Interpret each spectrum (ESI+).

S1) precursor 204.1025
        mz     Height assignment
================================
   55.0544         23    C4H7+
   56.0498         21   C3H6N+
   57.0337         16   C3H5O+
   61.0553         15
   67.0545         25    C5H7+
   68.0498         29   C4H6N+
   70.0654         34   C4H8N+
   79.0545         21    C6H7+
   80.0498         16   C5H6N+
   81.0338         19   C5H5O+
   84.0447        100  C4H6NO+
   91.0547         41    C7H7+
   92.0581         23
   95.0857         17   C7H11+
   96.0448         33  C5H6NO+
  105.0703         40 C8H9+ (loss of C4H5NO2)
  130.0656         15 C9H8N+ (loss of C3H6O2)
  144.0815         21 C10H10N+ (loss of C2H4O2)
Interpretation: Ion formula C12H14NO2+; adduct and structure open. Energy setting: 80.

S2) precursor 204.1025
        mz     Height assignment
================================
   55.0546         29    C4H7+
   56.0498         19   C3H6N+
   67.0544         16    C5H7+
   68.0498         27   C4H6N+
   69.0339         17   C4H5O+
   70.0654         28   C4H8N+
   79.0546         23    C6H7+
   81.0702         27    C6H9+
   82.0655         18   C5H8N+
   84.0446        100  C4H6NO+
   91.0547         33    C7H7+
   92.0581         27
   93.0704         19    C7H9+
   96.0448         25  C5H6NO+
  105.0704         26 C8H9+ (loss of C4H5NO2)
  106.0736         28
  130.0658         19 C9H8N+ (loss of C3H6O2)
  144.0816         38 C10H10N+ (loss of C2H4O2)
Interpretation: Ion formula C12H14NO2+; adduct and structure open. Energy setting: 80.

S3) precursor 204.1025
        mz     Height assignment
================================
   55.0544         24    C4H7+
   56.0497         20   C3H6N+
   67.0545         20    C5H7+
   68.0498         21   C4H6N+
   69.0338         20   C4H5O+
   70.0655         32   C4H8N+
   79.0547         17    C6H7+
   84.0447        100  C4H6NO+
   91.0546         49    C7H7+
   96.0448         24  C5H6NO+
  103.0548         18    C8H7+
  104.0625         17   C8H8+•
  105.0704         32 C8H9+ (loss of C4H5NO2)
  106.0735         39
  120.0891         16
  130.0657         23 C9H8N+ (loss of C3H6O2)
  144.0813         27 C10H10N+ (loss of C2H4O2)
  153.8929         16
Interpretation: Ion formula C12H14NO2+; adduct and structure open. Energy setting: 80.

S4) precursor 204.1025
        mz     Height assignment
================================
   55.0545         26    C4H7+
   57.0337         21   C3H5O+
   60.0447         16  C2H6NO+
   69.0340         19   C4H5O+
   70.0655         33   C4H8N+
   80.0498         23   C5H6N+
   84.0447        100  C4H6NO+
   91.0547         29    C7H7+
   96.0448         33  C5H6NO+
   98.0606         23  C5H8NO+
  105.0703         17 C8H9+ (loss of C4H5NO2)
  106.0739         21
  132.0816         16 C9H10N+ (loss of C3H4O2)
  143.0733         19 C10H9N+•
  144.0815         27 C10H10N+ (loss of C2H4O2)
  153.8206         16
  153.8883         22
  153.8962         17
Interpretation: Ion formula C12H14NO2+; adduct and structure open. Energy setting: 80.

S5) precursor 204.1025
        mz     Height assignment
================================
   53.0389         17    C4H5+
   55.0545         21    C4H7+
   56.0497         19   C3H6N+
   69.0338         16   C4H5O+
   70.0654         24   C4H8N+
   84.0447        100  C4H6NO+
   84.0812         16  C5H10N+
   91.0546         33    C7H7+
   96.0448         48  C5H6NO+
   98.0604         17  C5H8NO+
   98.0967         17
  105.0705         34 C8H9+ (loss of C4H5NO2)
  106.0739         17
  115.0549         18 C9H7+ (loss of C3H7NO2)
  130.0658         18 C9H8N+ (loss of C3H6O2)
  132.0816         17 C9H10N+ (loss of C3H4O2)
  153.9887         21
  160.0766         18 C10H10NO+ (loss of C2H4O)
Interpretation: Ion formula C12H14NO2+; adduct and structure open. Energy setting: 80.

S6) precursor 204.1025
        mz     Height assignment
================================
   53.0387         13    C4H5+
   55.0545         27    C4H7+
   56.0497         27   C3H6N+
   67.0546         17    C5H7+
   70.0654         20   C4H8N+
   84.0447        100  C4H6NO+
   91.0547         42    C7H7+
   92.0581         20
   96.0449         17  C5H6NO+
  103.0546         13    C8H7+
  105.0702         27 C8H9+ (loss of C4H5NO2)
  106.0737         19
  115.0546         17 C9H7+ (loss of C3H7NO2)
  130.0657         22 C9H8N+ (loss of C3H6O2)
  144.0813         22 C10H10N+ (loss of C2H4O2)
  146.0969         17 C10H12N+ (loss of C2H2O2)
  153.9053         14
  160.1130         13 C11H14N+ (loss of CO2)
Interpretation: Ion formula C12H14NO2+; adduct and structure open. Energy setting: 80.

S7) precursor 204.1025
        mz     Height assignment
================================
   55.0544         24    C4H7+
   56.0498         26   C3H6N+
   67.0545         18    C5H7+
   68.0497         19   C4H6N+
   79.0546         18    C6H7+
   84.0447        100  C4H6NO+
   91.0546         45    C7H7+
   92.0580         15
   96.0447         18  C5H6NO+
   98.0604         18  C5H8NO+
  105.0703         33 C8H9+ (loss of C4H5NO2)
  106.0739         22
  115.0546         18 C9H7+ (loss of C3H7NO2)
  118.0656         16 C8H8N+ (loss of C4H6O2)
  120.0888         16
  130.0656         16 C9H8N+ (loss of C3H6O2)
  132.0815         17 C9H10N+ (loss of C3H4O2)
  153.9444         15
Interpretation: Ion formula C12H14NO2+; adduct and structure open. Energy setting: 80.

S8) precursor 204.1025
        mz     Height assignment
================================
   55.0544         40    C4H7+
   56.0497         40   C3H6N+
   57.0338         23   C3H5O+
   67.0544         21    C5H7+
   68.0498         29   C4H6N+
   69.0339         22   C4H5O+
   70.0654         28   C4H8N+
   84.0447        100  C4H6NO+
   91.0545         73    C7H7+
   96.0448         31  C5H6NO+
  105.0702         38 C8H9+ (loss of C4H5NO2)
  110.0605         18 C6H8NO+ (loss of C6H6O)
  117.0581         18  C8H7N+•
  132.0813         35 C9H10N+ (loss of C3H4O2)
  143.0733         20 C10H9N+•
  144.0814         34 C10H10N+ (loss of C2H4O2)
  146.0969         28 C10H12N+ (loss of C2H2O2)
  163.0554         33
Interpretation: Ion formula C12H14NO2+; adduct and structure open. Energy setting: 80.

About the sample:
Instrument: Thermo Orbitrap Exploris 480
Run details: clinical group: healthy control; extract: 50% methanol, C18 solid phase extraction; material: feces; chromatography: Reversed phase; CORTECS UPLC T3 (50 x 2.1mm, 1.6um); sample source: Fecal sample; condition: Control
Project: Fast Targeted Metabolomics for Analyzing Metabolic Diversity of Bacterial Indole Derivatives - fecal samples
